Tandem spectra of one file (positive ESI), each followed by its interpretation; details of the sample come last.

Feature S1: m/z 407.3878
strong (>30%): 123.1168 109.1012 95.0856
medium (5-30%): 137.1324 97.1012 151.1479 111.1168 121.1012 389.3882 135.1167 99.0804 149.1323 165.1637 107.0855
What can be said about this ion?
Ion C27H51O2+, likely [M+H]+ of C27H50O2; structure open. Estimated probability 0.90. Eluted at 35.7 min.
Fragment ions: 165.1637 C12H21+; 151.1479 C11H19+; 149.1323 C11H17+; 137.1324 C10H17+; 135.1167 C10H15+; 123.1168 C9H15+; 121.1012 C9H13+; 111.1168 C8H15+; 109.1012 C8H13+; 107.0855 C8H11+; 99.0804 C6H11O+; 97.1012 C7H13+; 95.0856 C7H11+

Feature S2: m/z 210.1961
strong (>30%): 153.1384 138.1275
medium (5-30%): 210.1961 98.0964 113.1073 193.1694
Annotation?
Ion C12H24N3+, likely [M+H]+ of C12H23N3; structure open. Estimated probability 0.85. Eluted at 40.2 min.
Fragment ions: 210.1961 C12H24N3+ (precursor); 193.1694 C12H21N2+ (loss of NH3); 153.1384 C9H17N2+ (loss of C3H7N); 138.1275 C9H16N+ (loss of C3H8N2); 113.1073 C6H13N2+ (loss of C6H11N); 98.0964 C6H12N+ (loss of C6H12N2)

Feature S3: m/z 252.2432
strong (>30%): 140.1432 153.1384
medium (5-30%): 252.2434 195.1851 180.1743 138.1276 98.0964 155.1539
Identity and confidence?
Ion C15H30N3+, likely [M+H]+ of C15H29N3; structure open. Estimated probability 0.98. Eluted at 39.1 min.
Fragment ions: 252.2434 C15H30N3+ (precursor); 195.1851 C12H23N2+ (loss of C3H7N); 180.1743 C12H22N+ (loss of C3H8N2); 155.1539 C9H19N2+ (loss of C6H11N); 153.1384 C9H17N2+ (loss of C6H13N); 140.1432 C9H18N+ (loss of C6H12N2); 138.1276 C9H16N+ (loss of C6H14N2); 98.0964 C6H12N+ (loss of C9H18N2)

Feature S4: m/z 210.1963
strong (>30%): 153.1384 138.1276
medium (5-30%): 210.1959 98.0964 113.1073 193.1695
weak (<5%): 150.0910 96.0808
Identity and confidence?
Ion C12H24N3+, likely [M+H]+ of C12H23N3; structure open. Estimated probability 0.85. Eluted at 37.1 min.
Fragment ions: 210.1959 C12H24N3+ (precursor); 193.1695 C12H21N2+ (loss of NH3); 153.1384 C9H17N2+ (loss of C3H7N); 138.1276 C9H16N+ (loss of C3H8N2); 113.1073 C6H13N2+ (loss of C6H11N); 98.0964 C6H12N+ (loss of C6H12N2); 96.0808 C6H10N+ (loss of C6H14N2)

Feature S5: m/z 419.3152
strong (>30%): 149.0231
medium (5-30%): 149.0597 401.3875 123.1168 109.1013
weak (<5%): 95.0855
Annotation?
Ion C26H43O4+, likely [M+H]+ of C26H42O4; structure open. Class: Benzene and substituted derivatives. Estimated probability 0.91. Eluted at 41.2 min.
Fragment ions: 149.0597 C9H9O2+; 149.0231 C8H5O3+; 123.1168 C9H15+; 109.1013 C8H13+; 95.0855 C7H11+
Ranked candidates for C26H42O4 [M+H]+: Diisononyl phthalate, CC(C)CCCCCCOC(=O)c1ccccc1C(=O)OCCCCCCC(C)C, p=0.30; Octyl decyl phthalate, CCCCCCCCCCOC(=O)c1ccccc1C(=O)OCCCCCCCC, p=0.03; Dinonyl phthalate, CCCCCCCCCOC(=O)c1ccccc1C(=O)OCCCCCCCCC, p=0.03; something else, p=0.64

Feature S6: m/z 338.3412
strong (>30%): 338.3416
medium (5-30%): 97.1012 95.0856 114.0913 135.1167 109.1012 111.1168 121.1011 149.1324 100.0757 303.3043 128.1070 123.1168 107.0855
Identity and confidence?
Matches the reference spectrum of FA 22:1 amide: C22H43NO, ion [M+H]+. Eluted at 40.3 min.
Fragment ions: 338.3416 C22H44NO+ (precursor); 303.3043 C22H39+ (loss of H2O + NH3); 149.1324 C11H17+ (loss of C11H27NO); 135.1167 C10H15+; 128.1070 C7H14NO+; 123.1168 C9H15+; 121.1011 C9H13+; 114.0913 C6H12NO+; 111.1168 C8H15+; 109.1012 C8H13+; 107.0855 C8H11+; 100.0757 C5H10NO+; 97.1012 C7H13+; 95.0856 C7H11+

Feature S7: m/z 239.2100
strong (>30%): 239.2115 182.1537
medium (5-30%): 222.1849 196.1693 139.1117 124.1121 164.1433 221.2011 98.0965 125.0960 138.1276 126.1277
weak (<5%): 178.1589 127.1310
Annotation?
Ion formula C14H27N2O+; adduct and structure open. Estimated probability 0.95. Eluted at 39.3 min.
Fragment ions: 239.2115 C14H27N2O+ (precursor); 222.1849 C14H24NO+ (loss of NH3); 221.2011 C14H25N2+ (loss of H2O); 196.1693 C12H22NO+ (loss of C2H5N); 182.1537 C11H20NO+ (loss of C3H7N); 178.1589 C12H20N+ (loss of C2H7NO); 164.1433 C11H18N+ (loss of C3H9NO); 139.1117 C9H15O+ (loss of C5H12N2); 138.1276 C9H16N+ (loss of C5H11NO); 126.1277 C8H16N+ (loss of C6H11NO); 125.0960 C8H13O+ (loss of C6H14N2); 124.1121 C8H14N+ (loss of C6H13NO); 98.0965 C6H12N+ (loss of C8H15NO)

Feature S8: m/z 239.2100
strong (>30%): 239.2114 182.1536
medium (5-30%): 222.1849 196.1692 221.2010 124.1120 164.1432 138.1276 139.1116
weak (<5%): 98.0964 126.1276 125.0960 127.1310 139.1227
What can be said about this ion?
Ion C14H27N2O+, likely [M+H]+ of C14H26N2O; structure open. Estimated probability 0.72. Eluted at 40.3 min.
Fragment ions: 239.2114 C14H27N2O+ (precursor); 222.1849 C14H24NO+ (loss of NH3); 221.2010 C14H25N2+ (loss of H2O); 196.1692 C12H22NO+ (loss of C2H5N); 182.1536 C11H20NO+ (loss of C3H7N); 164.1432 C11H18N+ (loss of C3H9NO); 139.1227 C8H15N2+ (loss of C6H12O); 139.1116 C9H15O+ (loss of C5H12N2); 138.1276 C9H16N+ (loss of C5H11NO); 126.1276 C8H16N+ (loss of C6H11NO); 125.0960 C8H13O+ (loss of C6H14N2); 124.1120 C8H14N+ (loss of C6H13NO); 98.0964 C6H12N+ (loss of C8H15NO)

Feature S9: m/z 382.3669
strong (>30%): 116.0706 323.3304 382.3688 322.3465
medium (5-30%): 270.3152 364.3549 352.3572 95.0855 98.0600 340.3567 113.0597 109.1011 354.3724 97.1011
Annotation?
Best ion formula, uncertain: C24H48NO2+. Estimated probability 0.72. Eluted at 35.2 min.
Fragment ions: 382.3688 C24H48NO2+ (precursor); 364.3549 C24H46NO+ (loss of H2O); 354.3724 C23H48NO+ (loss of CO); 352.3572 C23H46NO+ (loss of CH2O); 340.3567 C22H46NO+ (loss of C2H2O); 323.3304 C22H43O+ (loss of C2H5NO); 322.3465 C22H44N+ (loss of C2H4O2); 270.3152 C18H40N+ (loss of C6H8O2); 116.0706 C5H10NO2+; 113.0597 C6H9O2+; 109.1011 C8H13+; 98.0600 C5H8NO+; 97.1011 C7H13+; 95.0855 C7H11+

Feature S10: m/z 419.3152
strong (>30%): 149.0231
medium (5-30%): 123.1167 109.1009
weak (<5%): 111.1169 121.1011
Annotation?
Ion C26H43O4+, likely [M+H]+ of C26H42O4; structure open. Class: Benzene and substituted derivatives. Estimated probability 0.95. Eluted at 40.1 min.
Fragment ions: 149.0231 C8H5O3+; 123.1167 C9H15+; 121.1011 C9H13+; 111.1169 C8H15+; 109.1009 C8H13+
Ranked candidates for C26H42O4 [M+H]+: Diisononyl phthalate, CC(C)CCCCCCOC(=O)c1ccccc1C(=O)OCCCCCCC(C)C, p=0.30; Octyl decyl phthalate, CCCCCCCCCCOC(=O)c1ccccc1C(=O)OCCCCCCCC, p=0.03; Dinonyl phthalate, CCCCCCCCCOC(=O)c1ccccc1C(=O)OCCCCCCCCC, p=0.03; something else, p=0.64

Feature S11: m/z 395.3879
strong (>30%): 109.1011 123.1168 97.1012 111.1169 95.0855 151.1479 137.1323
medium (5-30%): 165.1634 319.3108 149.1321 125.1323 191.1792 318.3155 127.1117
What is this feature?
Ion C26H51O2+, likely [M+H]+ of C26H50O2; structure open. Estimated probability 0.80. Eluted at 35.5 min.
Fragment ions: 191.1792 C14H23+; 165.1634 C12H21+; 151.1479 C11H19+; 149.1321 C11H17+; 137.1323 C10H17+; 127.1117 C8H15O+; 125.1323 C9H17+; 123.1168 C9H15+; 111.1169 C8H15+; 109.1011 C8H13+; 97.1012 C7H13+; 95.0855 C7H11+

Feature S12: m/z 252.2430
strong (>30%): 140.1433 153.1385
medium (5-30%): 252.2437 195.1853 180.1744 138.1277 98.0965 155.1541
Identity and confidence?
Ion C15H30N3+, likely [M+H]+ of C15H29N3; structure open. Estimated probability 0.98. Eluted at 36.5 min.
Fragment ions: 252.2437 C15H30N3+ (precursor); 195.1853 C12H23N2+ (loss of C3H7N); 180.1744 C12H22N+ (loss of C3H8N2); 155.1541 C9H19N2+ (loss of C6H11N); 153.1385 C9H17N2+ (loss of C6H13N); 140.1433 C9H18N+ (loss of C6H12N2); 138.1277 C9H16N+ (loss of C6H14N2); 98.0965 C6H12N+ (loss of C9H18N2)

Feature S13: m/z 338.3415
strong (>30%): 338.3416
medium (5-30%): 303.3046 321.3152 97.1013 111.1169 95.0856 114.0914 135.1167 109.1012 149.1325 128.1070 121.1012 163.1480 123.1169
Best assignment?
C22H43NO, seen as [M+H]+: FA 22:1 amide. Eluted at 39.2 min.
Fragment ions: 338.3416 C22H44NO+ (precursor); 321.3152 C22H41O+ (loss of NH3); 303.3046 C22H39+ (loss of H2O + NH3); 163.1480 C12H19+ (loss of C10H25NO); 149.1325 C11H17+ (loss of C11H27NO); 135.1167 C10H15+; 128.1070 C7H14NO+; 123.1169 C9H15+; 121.1012 C9H13+; 114.0914 C6H12NO+; 111.1169 C8H15+; 109.1012 C8H13+; 97.1013 C7H13+

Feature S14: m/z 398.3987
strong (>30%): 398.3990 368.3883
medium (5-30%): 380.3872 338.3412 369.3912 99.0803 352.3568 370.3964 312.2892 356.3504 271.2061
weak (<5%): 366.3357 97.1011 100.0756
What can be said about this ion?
Best ion formula, uncertain: C25H52NO2+. Estimated probability 0.76. Eluted at 38.0 min.
Fragment ions: 398.3990 C25H52NO2+ (precursor); 380.3872 C25H50NO+ (loss of H2O); 368.3883 C24H50NO+ (loss of CH2O); 356.3504 C22H46NO2+ (loss of C3H6); 352.3568 C23H46NO+ (loss of C2H6O); 338.3412 C22H44NO+ (loss of C3H8O); 312.2892 C19H38NO2+ (loss of C6H14); 100.0756 C5H10NO+; 99.0803 C6H11O+; 97.1011 C7H13+

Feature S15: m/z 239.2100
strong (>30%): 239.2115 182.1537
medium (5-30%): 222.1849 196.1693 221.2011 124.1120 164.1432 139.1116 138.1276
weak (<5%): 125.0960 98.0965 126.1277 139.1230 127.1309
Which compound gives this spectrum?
Ion C14H27N2O+, likely [M+H]+ of C14H26N2O; structure open. Estimated probability 0.71. Eluted at 35.9 min.
Fragment ions: 239.2115 C14H27N2O+ (precursor); 222.1849 C14H24NO+ (loss of NH3); 221.2011 C14H25N2+ (loss of H2O); 196.1693 C12H22NO+ (loss of C2H5N); 182.1537 C11H20NO+ (loss of C3H7N); 164.1432 C11H18N+ (loss of C3H9NO); 139.1230 C8H15N2+ (loss of C6H12O); 139.1116 C9H15O+ (loss of C5H12N2); 138.1276 C9H16N+ (loss of C5H11NO); 126.1277 C8H16N+ (loss of C6H11NO); 125.0960 C8H13O+ (loss of C6H14N2); 124.1120 C8H14N+ (loss of C6H13NO); 98.0965 C6H12N+ (loss of C8H15NO)

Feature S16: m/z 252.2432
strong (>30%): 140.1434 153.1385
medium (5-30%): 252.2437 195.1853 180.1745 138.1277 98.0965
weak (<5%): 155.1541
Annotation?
Ion C15H30N3+, likely [M+H]+ of C15H29N3; structure open. Estimated probability 0.98. Eluted at 41.2 min.
Fragment ions: 252.2437 C15H30N3+ (precursor); 195.1853 C12H23N2+ (loss of C3H7N); 180.1745 C12H22N+ (loss of C3H8N2); 155.1541 C9H19N2+ (loss of C6H11N); 153.1385 C9H17N2+ (loss of C6H13N); 140.1434 C9H18N+ (loss of C6H12N2); 138.1277 C9H16N+ (loss of C6H14N2); 98.0965 C6H12N+ (loss of C9H18N2)

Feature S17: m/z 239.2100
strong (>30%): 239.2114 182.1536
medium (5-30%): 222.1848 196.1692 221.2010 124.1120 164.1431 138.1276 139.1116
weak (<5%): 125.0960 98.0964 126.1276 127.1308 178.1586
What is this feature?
Ion C14H27N2O+, likely [M+H]+ of C14H26N2O; structure open. Estimated probability 0.71. Eluted at 38.1 min.
Fragment ions: 239.2114 C14H27N2O+ (precursor); 222.1848 C14H24NO+ (loss of NH3); 221.2010 C14H25N2+ (loss of H2O); 196.1692 C12H22NO+ (loss of C2H5N); 182.1536 C11H20NO+ (loss of C3H7N); 178.1586 C12H20N+ (loss of C2H7NO); 164.1431 C11H18N+ (loss of C3H9NO); 139.1116 C9H15O+ (loss of C5H12N2); 138.1276 C9H16N+ (loss of C5H11NO); 126.1276 C8H16N+ (loss of C6H11NO); 125.0960 C8H13O+ (loss of C6H14N2); 124.1120 C8H14N+ (loss of C6H13NO); 98.0964 C6H12N+ (loss of C8H15NO)

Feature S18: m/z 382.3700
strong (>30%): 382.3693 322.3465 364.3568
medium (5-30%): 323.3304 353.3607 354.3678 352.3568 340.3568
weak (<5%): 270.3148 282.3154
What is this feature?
Ion C24H48NO2+, likely [M+H]+ of C24H47NO2; structure open. Estimated probability 0.92. Eluted at 37.3 min.
Fragment ions: 382.3693 C24H48NO2+ (precursor); 364.3568 C24H46NO+ (loss of H2O); 352.3568 C23H46NO+ (loss of CH2O); 340.3568 C22H46NO+ (loss of C2H2O); 323.3304 C22H43O+ (loss of C2H5NO); 322.3465 C22H44N+ (loss of C2H4O2); 282.3154 C19H40N+ (loss of C5H8O2); 270.3148 C18H40N+ (loss of C6H8O2)

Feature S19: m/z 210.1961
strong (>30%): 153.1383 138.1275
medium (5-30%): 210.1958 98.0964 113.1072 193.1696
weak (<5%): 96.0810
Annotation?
Ion C12H24N3+, likely [M+H]+ of C12H23N3; structure open. Estimated probability 0.85. Eluted at 36.1 min.
Fragment ions: 210.1958 C12H24N3+ (precursor); 193.1696 C12H21N2+ (loss of NH3); 153.1383 C9H17N2+ (loss of C3H7N); 138.1275 C9H16N+ (loss of C3H8N2); 113.1072 C6H13N2+ (loss of C6H11N); 98.0964 C6H12N+ (loss of C6H12N2); 96.0810 C6H10N+ (loss of C6H14N2)

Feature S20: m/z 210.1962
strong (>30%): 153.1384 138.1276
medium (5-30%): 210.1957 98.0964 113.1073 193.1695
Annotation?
Ion C12H24N3+, likely [M+H]+ of C12H23N3; structure open. Estimated probability 0.85. Eluted at 38.2 min.
Fragment ions: 210.1957 C12H24N3+ (precursor); 193.1695 C12H21N2+ (loss of NH3); 153.1384 C9H17N2+ (loss of C3H7N); 138.1276 C9H16N+ (loss of C3H8N2); 113.1073 C6H13N2+ (loss of C6H11N); 98.0964 C6H12N+ (loss of C6H12N2)

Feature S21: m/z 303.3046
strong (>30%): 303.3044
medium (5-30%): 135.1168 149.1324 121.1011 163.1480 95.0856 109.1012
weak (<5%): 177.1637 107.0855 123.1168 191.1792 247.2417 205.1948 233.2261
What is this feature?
Ion formula C22H39+; adduct and structure open. Estimated probability 1.00. Eluted at 39.5 min.
Fragment ions: 303.3044 C22H39+ (precursor); 247.2417 C18H31+ (loss of C4H8); 233.2261 C17H29+ (loss of C5H10); 205.1948 C15H25+ (loss of C7H14); 191.1792 C14H23+ (loss of C8H16); 177.1637 C13H21+ (loss of C9H18); 163.1480 C12H19+ (loss of C10H20); 149.1324 C11H17+ (loss of C11H22); 135.1168 C10H15+ (loss of C12H24); 123.1168 C9H15+ (loss of C13H24); 121.1011 C9H13+ (loss of C13H26); 109.1012 C8H13+ (loss of C14H26); 107.0855 C8H11+ (loss of C14H28); 95.0856 C7H11+
Ranked candidates for C22H38 [M+H]+: CCC=CCC=CCC=CCC=CCCCCCCCCC (in silico), p=0.11; something else, p=0.89

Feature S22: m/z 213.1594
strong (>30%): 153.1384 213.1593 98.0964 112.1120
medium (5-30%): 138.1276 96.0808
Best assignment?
Ion C11H21N2O2+, likely [M+H]+ of C11H20N2O2; structure open. Estimated probability 0.90. Eluted at 38.3 min.
Fragment ions: 213.1593 C11H21N2O2+ (precursor); 153.1384 C9H17N2+ (loss of C2H4O2); 138.1276 C9H16N+ (loss of C2H5NO2); 112.1120 C7H14N+ (loss of C4H7NO2); 98.0964 C6H12N+ (loss of C5H9NO2); 96.0808 C6H10N+ (loss of C5H11NO2)

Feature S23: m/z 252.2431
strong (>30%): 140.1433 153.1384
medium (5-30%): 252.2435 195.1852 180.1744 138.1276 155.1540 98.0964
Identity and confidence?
Ion C15H30N3+, likely [M+H]+ of C15H29N3; structure open. Estimated probability 0.98. Eluted at 40.2 min.
Fragment ions: 252.2435 C15H30N3+ (precursor); 195.1852 C12H23N2+ (loss of C3H7N); 180.1744 C12H22N+ (loss of C3H8N2); 155.1540 C9H19N2+ (loss of C6H11N); 153.1384 C9H17N2+ (loss of C6H13N); 140.1433 C9H18N+ (loss of C6H12N2); 138.1276 C9H16N+ (loss of C6H14N2); 98.0964 C6H12N+ (loss of C9H18N2)

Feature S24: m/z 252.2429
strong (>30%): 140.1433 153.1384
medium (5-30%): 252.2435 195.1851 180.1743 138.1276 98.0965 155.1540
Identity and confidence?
Ion C15H30N3+, likely [M+H]+ of C15H29N3; structure open. Estimated probability 0.98. Eluted at 37.5 min.
Fragment ions: 252.2435 C15H30N3+ (precursor); 195.1851 C12H23N2+ (loss of C3H7N); 180.1743 C12H22N+ (loss of C3H8N2); 155.1540 C9H19N2+ (loss of C6H11N); 153.1384 C9H17N2+ (loss of C6H13N); 140.1433 C9H18N+ (loss of C6H12N2); 138.1276 C9H16N+ (loss of C6H14N2); 98.0965 C6H12N+ (loss of C9H18N2)

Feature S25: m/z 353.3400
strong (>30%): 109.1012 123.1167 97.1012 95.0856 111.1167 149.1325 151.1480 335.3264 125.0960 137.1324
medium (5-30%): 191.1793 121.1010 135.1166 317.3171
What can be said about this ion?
Ion C23H45O2+, likely [M+H]+ of C23H44O2; structure open. Estimated probability 0.89. Eluted at 36.0 min.
Fragment ions: 191.1793 C14H23+ (loss of C9H22O2); 151.1480 C11H19+; 149.1325 C11H17+; 137.1324 C10H17+; 135.1166 C10H15+; 125.0960 C8H13O+; 123.1167 C9H15+; 121.1010 C9H13+; 111.1167 C8H15+; 109.1012 C8H13+; 97.1012 C7H13+; 95.0856 C7H11+

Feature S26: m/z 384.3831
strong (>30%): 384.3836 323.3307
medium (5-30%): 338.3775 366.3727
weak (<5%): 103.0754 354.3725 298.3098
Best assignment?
Ion C24H50NO2+, likely [M+H]+ of C24H49NO2; structure open. Estimated probability 0.80. Eluted at 40.5 min.
Fragment ions: 384.3836 C24H50NO2+ (precursor); 366.3727 C24H48NO+ (loss of H2O); 354.3725 C23H48NO+ (loss of CH2O); 338.3775 C23H48N+ (loss of CH2O2); 323.3307 C22H43O+ (loss of C2H7NO); 298.3098 C19H40NO+ (loss of C5H10O); 103.0754 C5H11O2+
Ranked candidates for C24H49NO2 [M+H]+: NAE 22:0, CCCCCCCCCCCCCCCCCCCCCC(=O)NCCO, p=0.29; something else, p=0.71

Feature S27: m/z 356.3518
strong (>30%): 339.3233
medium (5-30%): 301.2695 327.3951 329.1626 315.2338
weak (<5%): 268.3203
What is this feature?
Ion formula C22H46NO2+; adduct and structure open. Estimated probability 0.97. Eluted at 35.9 min.
Fragment ions: 339.3233 C22H43O2+ (loss of NH3)

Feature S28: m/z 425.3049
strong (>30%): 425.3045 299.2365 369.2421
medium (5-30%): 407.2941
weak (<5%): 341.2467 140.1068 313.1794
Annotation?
Ion formula C28H41O3+; adduct and structure open. Estimated probability 0.94. Eluted at 37.1 min.
Fragment ions: 425.3045 C28H41O3+ (precursor); 407.2941 C28H39O2+ (loss of H2O); 369.2421 C24H33O3+ (loss of C4H8); 341.2467 C23H33O2+ (loss of C5H8O); 313.1794 C20H25O3+ (loss of C8H16); 299.2365 C21H31O+ (loss of C7H10O2)

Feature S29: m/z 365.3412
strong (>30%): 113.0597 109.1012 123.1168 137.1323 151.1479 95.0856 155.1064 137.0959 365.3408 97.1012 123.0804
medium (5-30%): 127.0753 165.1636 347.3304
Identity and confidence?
Ion formula C24H45O2+; adduct and structure open. Estimated probability 0.96. Eluted at 38.2 min.
Fragment ions: 365.3408 C24H45O2+ (precursor); 347.3304 C24H43O+ (loss of H2O); 165.1636 C12H21+; 155.1064 C9H15O2+; 151.1479 C11H19+; 137.1323 C10H17+; 137.0959 C9H13O+; 127.0753 C7H11O2+; 123.1168 C9H15+; 123.0804 C8H11O+; 113.0597 C6H9O2+; 109.1012 C8H13+; 97.1012 C7H13+; 95.0856 C7H11+

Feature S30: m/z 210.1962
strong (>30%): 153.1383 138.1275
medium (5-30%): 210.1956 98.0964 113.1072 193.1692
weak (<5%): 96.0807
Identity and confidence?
Ion C12H24N3+, likely [M+H]+ of C12H23N3; structure open. Estimated probability 0.85. Eluted at 39.2 min.
Fragment ions: 210.1956 C12H24N3+ (precursor); 193.1692 C12H21N2+ (loss of NH3); 153.1383 C9H17N2+ (loss of C3H7N); 138.1275 C9H16N+ (loss of C3H8N2); 113.1072 C6H13N2+ (loss of C6H11N); 98.0964 C6H12N+ (loss of C6H12N2); 96.0807 C6H10N+ (loss of C6H14N2)

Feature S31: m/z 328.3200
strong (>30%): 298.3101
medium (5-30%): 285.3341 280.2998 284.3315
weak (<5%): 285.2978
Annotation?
Ion C20H42NO2+, likely [M+H]+ of C20H41NO2; structure open. Estimated probability 0.87. Eluted at 37.0 min.
Fragment ions: 298.3101 C19H40NO+ (loss of CH2O); 284.3315 C19H42N+ (loss of CO2); 280.2998 C19H38N+ (loss of CH4O2)
Ranked candidates for C20H41NO2 [M+H]+: NAE 18:0, CCCCCCCCCCCCCCCCCC(=O)NCCO, p=0.23; N,N-Dimethylsphingosine, CCCCCCCCCCCCCC=CC(O)C(CO)N(C)C, p=0.03; something else, p=0.74

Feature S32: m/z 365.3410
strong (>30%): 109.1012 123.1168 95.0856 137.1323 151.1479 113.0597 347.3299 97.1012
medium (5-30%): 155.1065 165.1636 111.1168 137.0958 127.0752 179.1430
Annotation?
Ion formula C24H45O2+; adduct and structure open. Estimated probability 0.96. Eluted at 39.2 min.
Fragment ions: 347.3299 C24H43O+ (loss of H2O); 179.1430 C12H19O+ (loss of C12H26O); 165.1636 C12H21+; 155.1065 C9H15O2+; 151.1479 C11H19+; 137.1323 C10H17+; 137.0958 C9H13O+; 127.0752 C7H11O2+; 123.1168 C9H15+; 113.0597 C6H9O2+; 111.1168 C8H15+; 109.1012 C8H13+; 97.1012 C7H13+; 95.0856 C7H11+

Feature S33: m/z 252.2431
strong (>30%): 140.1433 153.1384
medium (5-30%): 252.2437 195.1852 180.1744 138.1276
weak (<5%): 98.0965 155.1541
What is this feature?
Ion C15H30N3+, likely [M+H]+ of C15H29N3; structure open. Estimated probability 0.98. Eluted at 35.4 min.
Fragment ions: 252.2437 C15H30N3+ (precursor); 195.1852 C12H23N2+ (loss of C3H7N); 180.1744 C12H22N+ (loss of C3H8N2); 155.1541 C9H19N2+ (loss of C6H11N); 153.1384 C9H17N2+ (loss of C6H13N); 140.1433 C9H18N+ (loss of C6H12N2); 138.1276 C9H16N+ (loss of C6H14N2); 98.0965 C6H12N+ (loss of C9H18N2)

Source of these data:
Organism: Homo sapiens
Instrument: LTQ Orbitrap Velos
Study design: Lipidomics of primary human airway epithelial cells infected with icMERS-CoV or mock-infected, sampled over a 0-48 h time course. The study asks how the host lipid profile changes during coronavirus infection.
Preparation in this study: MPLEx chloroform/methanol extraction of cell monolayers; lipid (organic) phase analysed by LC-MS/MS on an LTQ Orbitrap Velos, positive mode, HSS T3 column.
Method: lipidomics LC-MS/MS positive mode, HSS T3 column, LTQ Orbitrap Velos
Time: 36 h
Material: primary human airway epithelial cells
Treatment: mock infection
Data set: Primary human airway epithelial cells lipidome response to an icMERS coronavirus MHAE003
